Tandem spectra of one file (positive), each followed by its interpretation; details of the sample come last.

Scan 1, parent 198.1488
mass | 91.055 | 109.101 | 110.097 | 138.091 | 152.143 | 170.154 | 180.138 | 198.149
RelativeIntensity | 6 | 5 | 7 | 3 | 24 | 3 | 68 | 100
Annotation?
Ion formula C11H20NO2+; adduct and structure open. Confidence 1.00. It comes off at 328 s.
Annotated peaks: 91.055: C7H7+ (C4H13NO2 lost); 109.101: C8H13+ (C3H7NO2 lost); 110.097: C7H12N+ (C4H8O2 lost); 138.091: C8H12NO+ (C3H8O lost); 152.143: C10H18N+ (CH2O2 lost); 170.154: C10H20NO+ (CO lost); 180.138: C11H18NO+ (H2O lost); 198.149: precursor

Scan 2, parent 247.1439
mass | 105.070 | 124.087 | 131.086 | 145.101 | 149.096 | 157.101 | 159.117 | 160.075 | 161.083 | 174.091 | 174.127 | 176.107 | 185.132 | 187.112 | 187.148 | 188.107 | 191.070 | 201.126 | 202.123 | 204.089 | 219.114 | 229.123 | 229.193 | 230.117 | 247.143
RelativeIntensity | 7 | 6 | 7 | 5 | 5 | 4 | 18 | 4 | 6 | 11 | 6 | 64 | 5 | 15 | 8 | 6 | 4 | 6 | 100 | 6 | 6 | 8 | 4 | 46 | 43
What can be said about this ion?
Ion formula C14H19N2O2+; adduct and structure open. Confidence 0.99. It comes off at 328 s.
Annotated peaks: 105.070: C8H9+ (C6H10N2O2 lost); 131.086: C10H11+ (C4H8N2O2 lost); 145.101: C11H13+ (C3H6N2O2 lost); 149.096: C10H13O+ (C4H6N2O lost); 157.101: C12H13+ (C2H6N2O2 lost); 159.117: C12H15+ (C2H4N2O2 lost); 160.075: C10H10NO+ (C4H9NO lost); 174.091: C11H12NO+ (C3H7NO lost); 174.127: C12H16N+ (C2H3NO2 lost); 176.107: C11H14NO+ (C3H5NO lost); 187.112: C13H15O+ (CH4N2O lost); 188.107: C12H14NO+ (C2H5NO lost); 202.123: C13H16NO+ (CH3NO lost); 219.114: C12H15N2O2+ (C2H4 lost); 230.117: C14H16NO2+ (NH3 lost); 247.143: precursor

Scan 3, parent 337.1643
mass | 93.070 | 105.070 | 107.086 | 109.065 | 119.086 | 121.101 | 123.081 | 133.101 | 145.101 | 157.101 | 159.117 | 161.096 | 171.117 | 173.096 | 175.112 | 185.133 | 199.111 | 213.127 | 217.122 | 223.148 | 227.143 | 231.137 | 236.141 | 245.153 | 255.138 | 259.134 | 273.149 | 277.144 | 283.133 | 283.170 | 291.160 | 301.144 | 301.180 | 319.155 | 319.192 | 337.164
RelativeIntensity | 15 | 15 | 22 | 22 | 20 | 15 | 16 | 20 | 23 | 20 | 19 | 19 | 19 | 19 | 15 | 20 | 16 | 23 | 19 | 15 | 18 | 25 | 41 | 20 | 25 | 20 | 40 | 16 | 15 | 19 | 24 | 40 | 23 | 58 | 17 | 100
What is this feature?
Ion C18H25O6+, likely [M+H]+ of C18H24O6; structure open. Confidence 0.95. It comes off at 330 s.
Annotated peaks: 93.070: C7H9+; 105.070: C8H9+; 107.086: C8H11+; 109.065: C7H9O+; 119.086: C9H11+; 123.081: C8H11O+; 145.101: C11H13+ (C7H12O6 lost); 157.101: C12H13+ (C6H12O6 lost); 159.117: C12H15+ (C6H10O6 lost); 161.096: C11H13O+ (C7H12O5 lost); 171.117: C13H15+ (C5H10O6 lost); 173.096: C12H13O+ (C6H12O5 lost); 175.112: C12H15O+ (C6H10O5 lost); 185.133: C14H17+ (C4H8O6 lost); 199.111: C14H15O+ (C4H10O5 lost); 213.127: C15H17O+ (C3H8O5 lost); 217.122: C14H17O2+ (C4H8O4 lost); 223.148: C17H19+ (CH6O6 lost); 227.143: C16H19O+ (C2H6O5 lost); 236.141: C14H20O3+•; 255.138: C17H19O2+ (CH6O4 lost); 259.134: C16H19O3+ (C2H6O3 lost); 273.149: C17H21O3+ (CH2O2 + H2O lost); 277.144: C16H21O4+ (C2H4O2 lost); 283.133: C18H19O3+ (3 H2O lost); 291.160: C17H23O4+ (CH2O2 lost); 301.144: C18H21O4+ (2 H2O lost); 319.155: C18H23O5+ (H2O lost); 337.164: precursor

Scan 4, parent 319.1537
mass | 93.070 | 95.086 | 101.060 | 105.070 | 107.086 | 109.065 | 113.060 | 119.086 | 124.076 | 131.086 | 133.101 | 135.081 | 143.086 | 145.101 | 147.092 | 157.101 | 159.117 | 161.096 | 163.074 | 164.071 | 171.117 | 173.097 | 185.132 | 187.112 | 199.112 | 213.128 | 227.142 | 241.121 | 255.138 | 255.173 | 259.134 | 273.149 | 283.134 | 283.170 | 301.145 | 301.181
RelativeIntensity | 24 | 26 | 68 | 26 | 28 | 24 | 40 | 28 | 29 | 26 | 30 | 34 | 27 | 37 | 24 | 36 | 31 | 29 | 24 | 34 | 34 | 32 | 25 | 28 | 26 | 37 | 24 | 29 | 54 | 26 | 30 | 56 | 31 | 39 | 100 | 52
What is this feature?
Unassigned. It comes off at 332 s.

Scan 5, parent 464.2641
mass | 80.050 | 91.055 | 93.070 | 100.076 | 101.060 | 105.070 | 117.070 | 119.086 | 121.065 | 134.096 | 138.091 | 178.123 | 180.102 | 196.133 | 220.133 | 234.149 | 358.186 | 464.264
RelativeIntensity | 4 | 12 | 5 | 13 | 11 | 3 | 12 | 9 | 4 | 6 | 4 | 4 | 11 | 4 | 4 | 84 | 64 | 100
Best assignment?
Ion formula C25H38NO7+; adduct and structure open. Confidence 0.93. It comes off at 333 s.
Annotated peaks: 80.050: C5H6N+; 91.055: C7H7+; 93.070: C7H9+; 100.076: C5H10NO+; 101.060: C5H9O2+; 105.070: C8H9+; 117.070: C9H9+; 119.086: C9H11+; 121.065: C8H9O+; 134.096: C9H12N+; 138.091: C8H12NO+; 178.123: C11H16NO+; 180.102: C10H14NO2+; 196.133: C11H18NO2+; 220.133: C13H18NO2+; 234.149: C14H20NO2+; 464.264: precursor

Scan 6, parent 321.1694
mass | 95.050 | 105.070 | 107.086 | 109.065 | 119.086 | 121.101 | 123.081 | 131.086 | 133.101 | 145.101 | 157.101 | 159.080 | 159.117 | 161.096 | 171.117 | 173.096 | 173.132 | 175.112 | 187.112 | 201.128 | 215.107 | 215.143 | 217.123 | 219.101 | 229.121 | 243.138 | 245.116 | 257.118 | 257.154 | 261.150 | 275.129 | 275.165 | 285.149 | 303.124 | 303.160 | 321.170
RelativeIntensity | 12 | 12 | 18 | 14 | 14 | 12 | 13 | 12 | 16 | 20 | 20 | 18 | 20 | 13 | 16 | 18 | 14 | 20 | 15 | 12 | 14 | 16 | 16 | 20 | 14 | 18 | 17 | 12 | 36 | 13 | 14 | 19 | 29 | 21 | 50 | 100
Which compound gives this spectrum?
Ion formula C18H25O5+; adduct and structure open. Confidence 1.00. It comes off at 339 s.
Annotated peaks: 95.050: C6H7O+; 105.070: C8H9+; 107.086: C8H11+; 109.065: C7H9O+; 119.086: C9H11+; 123.081: C8H11O+ (C10H14O4 lost); 131.086: C10H11+ (C8H14O5 lost); 145.101: C11H13+ (C7H12O5 lost); 157.101: C12H13+ (C6H12O5 lost); 159.080: C11H11O+ (C7H14O4 lost); 159.117: C12H15+ (C6H10O5 lost); 161.096: C11H13O+ (C7H12O4 lost); 171.117: C13H15+ (C5H10O5 lost); 173.096: C12H13O+ (C6H12O4 lost); 173.132: C13H17+ (C5H8O5 lost); 175.112: C12H15O+ (C6H10O4 lost); 187.112: C13H15O+ (C5H10O4 lost); 201.128: C14H17O+ (C4H8O4 lost); 215.107: C14H15O2+ (C4H10O3 lost); 215.143: C15H19O+ (C3H6O4 lost); 217.123: C14H17O2+ (C4H8O3 lost); 219.101: C13H15O3+ (C5H10O2 lost); 243.138: C16H19O2+ (C2H6O3 lost); 257.118: C16H17O3+ (C2H8O2 lost); 257.154: C17H21O2+ (CH2O2 + H2O lost); 261.150: C16H21O3+ (C2H4O2 lost); 275.129: C16H19O4+ (C2H6O lost); 275.165: C17H23O3+ (CH2O2 lost); 285.149: C18H21O3+ (2 H2O lost); 303.160: C18H23O4+ (H2O lost); 321.170: precursor

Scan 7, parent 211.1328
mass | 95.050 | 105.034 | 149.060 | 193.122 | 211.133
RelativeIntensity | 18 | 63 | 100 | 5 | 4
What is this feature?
Ion formula C12H19O3+; adduct and structure open. Confidence 1.00. It comes off at 342 s.
Annotated peaks: 95.050: C6H7O+ (C6H12O2 lost); 105.034: C7H5O+ (C5H14O2 lost); 149.060: C9H9O2+ (C3H10O lost); 193.122: C12H17O2+ (H2O lost); 211.133: precursor

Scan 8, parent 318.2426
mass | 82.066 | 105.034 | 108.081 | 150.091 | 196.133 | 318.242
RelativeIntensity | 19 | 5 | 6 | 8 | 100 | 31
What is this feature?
Ion formula C20H32NO2+; adduct and structure open. Confidence 0.99. It comes off at 343 s.
Annotated peaks: 82.066: C5H8N+; 105.034: C7H5O+; 108.081: C7H10N+; 150.091: C9H12NO+ (C11H20O lost); 196.133: C11H18NO2+ (C9H14 lost); 318.242: precursor

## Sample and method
Source given for the study: environmental samples
MS platform: Q Exactive
Sample metadata: time: 20 h; dose: 100 ng; treatment: xenobiotic mix spike; storage ph: 7; setting: coastal seawater pier; material: seawater extracted on PPL resin
Project: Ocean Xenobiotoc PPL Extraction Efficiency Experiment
